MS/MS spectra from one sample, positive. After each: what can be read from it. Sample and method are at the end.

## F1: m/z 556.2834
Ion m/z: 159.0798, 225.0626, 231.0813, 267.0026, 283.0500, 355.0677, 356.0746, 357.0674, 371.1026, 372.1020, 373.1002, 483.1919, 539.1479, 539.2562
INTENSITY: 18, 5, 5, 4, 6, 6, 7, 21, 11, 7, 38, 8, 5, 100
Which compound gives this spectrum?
Formula C24H43N3O10 ([M+Na]+), rings plus double bonds: 5. No structure assigned. RT = 3.1 min.
Peak assignments: 539.2562 C24H40N2NaO10+ (loss of NH3) | 373.1002 C13H20NNaO10+• | 372.1020 C12H19N3NaO9+ | 357.0674 C12H16NNaO10+• | 159.0798 C11H11O+

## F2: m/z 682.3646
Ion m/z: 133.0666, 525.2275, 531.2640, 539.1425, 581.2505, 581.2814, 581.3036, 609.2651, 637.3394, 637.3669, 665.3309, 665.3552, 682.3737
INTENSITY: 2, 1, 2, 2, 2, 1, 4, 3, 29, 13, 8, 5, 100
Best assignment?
Level 4: C39H45F2N7O2 | [M+H]+. RT = 3.6 min.
Peak assignments: 682.3737 C39H46F2N7O2+ precursor | 637.3669 C38H46FN6O2+ (loss of CFN) | 581.3036 C34H38FN6O2+ | 581.2814 C34H35F2N6O+ | 581.2505 C33H31F2N6O2+ | 133.0666 C6H10FO2+

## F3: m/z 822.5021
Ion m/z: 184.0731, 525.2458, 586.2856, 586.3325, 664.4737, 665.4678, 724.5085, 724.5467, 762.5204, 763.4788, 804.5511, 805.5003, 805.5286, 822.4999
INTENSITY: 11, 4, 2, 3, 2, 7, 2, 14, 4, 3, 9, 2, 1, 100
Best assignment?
Fragments are those of a phosphatidylcholine. Mass fits PC 40:12, C48H72NO8P, as [M+H]+. RT = 5.4 min.
Peak assignments: 822.4999 C48H73NO8P+ precursor | 805.5003 C48H72NO7P+• | 724.5085 C44H71NO5P+ (loss of C4H2O3) | 665.4678 C42H66O4P+ | 586.3325 C33H49NO6P+ | 184.0731 C5H15NO4P+

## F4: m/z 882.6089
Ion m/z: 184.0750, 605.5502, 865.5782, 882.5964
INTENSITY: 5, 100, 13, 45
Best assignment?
PI 36:1, C45H85O13P, [M+NH4]+; phosphatidylinositol by its class-specific fragments. RT = 6.3 min.
Peak assignments: 865.5782 C45H86O13P+ (loss of NH3) | 605.5502 C39H73O4+

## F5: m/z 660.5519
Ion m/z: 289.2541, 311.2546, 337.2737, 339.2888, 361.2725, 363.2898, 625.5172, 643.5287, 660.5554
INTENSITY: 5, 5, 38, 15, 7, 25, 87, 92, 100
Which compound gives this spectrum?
Level 3: DG 38:5 | C41H70O5 | [M+NH4]+. RT = 7.6 min.
Peak assignments: 660.5554 C41H74NO5+ precursor | 643.5287 C41H71O5+ (loss of NH3) | 625.5172 C41H69O4+ (loss of H2O + NH3) | 363.2898 C23H39O3+ | 361.2725 C23H37O3+ | 339.2888 C21H39O3+ | 337.2737 C21H37O3+ | 289.2541 C20H33O+

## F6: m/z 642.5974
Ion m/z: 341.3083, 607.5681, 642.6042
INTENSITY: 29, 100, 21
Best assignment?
Composition C39H80NO5+; not identified further. Likely class: Glycerolipids. RT = 8.9 min.
Peak assignments: 642.6042 C39H80NO5+ precursor | 607.5681 C39H75O4+ (loss of H2O + NH3) | 341.3083 C24H39N+•

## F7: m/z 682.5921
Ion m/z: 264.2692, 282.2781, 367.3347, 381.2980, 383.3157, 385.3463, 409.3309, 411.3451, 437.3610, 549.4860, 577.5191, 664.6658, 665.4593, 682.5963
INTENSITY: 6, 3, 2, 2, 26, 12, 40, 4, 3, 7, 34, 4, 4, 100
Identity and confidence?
Tentative composition C41H80NO6+. RT = 9.0 min.
Peak assignments: 682.5963 C41H80NO6+ precursor | 577.5191 C37H69O4+ | 549.4860 C35H65O4+ | 437.3610 C27H49O4+ | 411.3451 C25H47O4+ | 409.3309 C25H45O4+ | 383.3157 C23H43O4+ | 367.3347 C27H43+ | 282.2781 C18H36NO+ | 264.2692 C18H34N+

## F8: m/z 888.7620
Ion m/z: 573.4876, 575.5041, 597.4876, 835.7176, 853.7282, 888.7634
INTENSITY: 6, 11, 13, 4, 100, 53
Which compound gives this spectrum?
C55H102NO7+; most likely C55H98O7 as [M+NH4]+. No structure assigned. Likely class: Glycerolipids. RT = 9.1 min.
Peak assignments: 888.7634 C55H102NO7+ precursor | 853.7282 C55H97O6+ (loss of H2O + NH3) | 835.7176 C55H95O5+ (loss of 2 H2O + NH3) | 575.5041 C37H67O4+ | 573.4876 C37H65O4+

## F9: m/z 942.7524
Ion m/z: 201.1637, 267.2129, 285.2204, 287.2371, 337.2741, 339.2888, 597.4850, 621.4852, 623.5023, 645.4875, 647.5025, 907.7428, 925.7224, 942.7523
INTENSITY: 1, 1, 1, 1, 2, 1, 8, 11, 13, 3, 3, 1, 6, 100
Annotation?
Composition C61H100NO6+; not identified further. Likely class: Glycerolipids. RT = 9.8 min.
Peak assignments: 942.7523 C61H100NO6+ precursor | 647.5025 C43H67O4+ | 645.4875 C43H65O4+ | 623.5023 C41H67O4+ | 621.4852 C41H65O4+ | 597.4850 C39H65O4+ | 339.2888 C21H39O3+ | 337.2741 C21H37O3+ | 287.2371 C20H31O+ | 285.2204 C20H29O+ | 201.1637 C15H21+

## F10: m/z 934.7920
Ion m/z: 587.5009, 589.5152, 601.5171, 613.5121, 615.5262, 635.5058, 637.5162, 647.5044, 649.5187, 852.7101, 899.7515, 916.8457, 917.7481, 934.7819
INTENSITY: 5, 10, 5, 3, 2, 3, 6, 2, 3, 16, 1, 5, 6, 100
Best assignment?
Composition C60H104NO6+; not identified further. Likely class: Glycerolipids. RT = 10.2 min.
Peak assignments: 934.7819 C60H104NO6+ precursor | 899.7515 C60H99O5+ (loss of H2O + NH3) | 852.7101 C54H94NO6+ (loss of C6H10) | 649.5187 C43H69O4+ | 647.5044 C43H67O4+ | 637.5162 C42H69O4+ | 635.5058 C42H67O4+ | 615.5262 C39H69NO4+• | 601.5171 C39H69O4+ | 587.5009 C38H67O4+

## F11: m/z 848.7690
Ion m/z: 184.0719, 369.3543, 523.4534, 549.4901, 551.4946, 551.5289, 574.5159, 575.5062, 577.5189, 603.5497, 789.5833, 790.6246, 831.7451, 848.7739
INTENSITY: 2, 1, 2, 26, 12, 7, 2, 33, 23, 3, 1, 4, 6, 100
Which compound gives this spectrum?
Composition C53H102NO6+; not identified further. Likely class: Glycerolipids. RT = 11.4 min.
Peak assignments: 848.7739 C53H102NO6+ precursor | 831.7451 C53H99O6+ (loss of NH3) | 577.5189 C37H69O4+ | 575.5062 C37H67O4+ | 549.4901 C35H65O4+ | 369.3543 C27H45+

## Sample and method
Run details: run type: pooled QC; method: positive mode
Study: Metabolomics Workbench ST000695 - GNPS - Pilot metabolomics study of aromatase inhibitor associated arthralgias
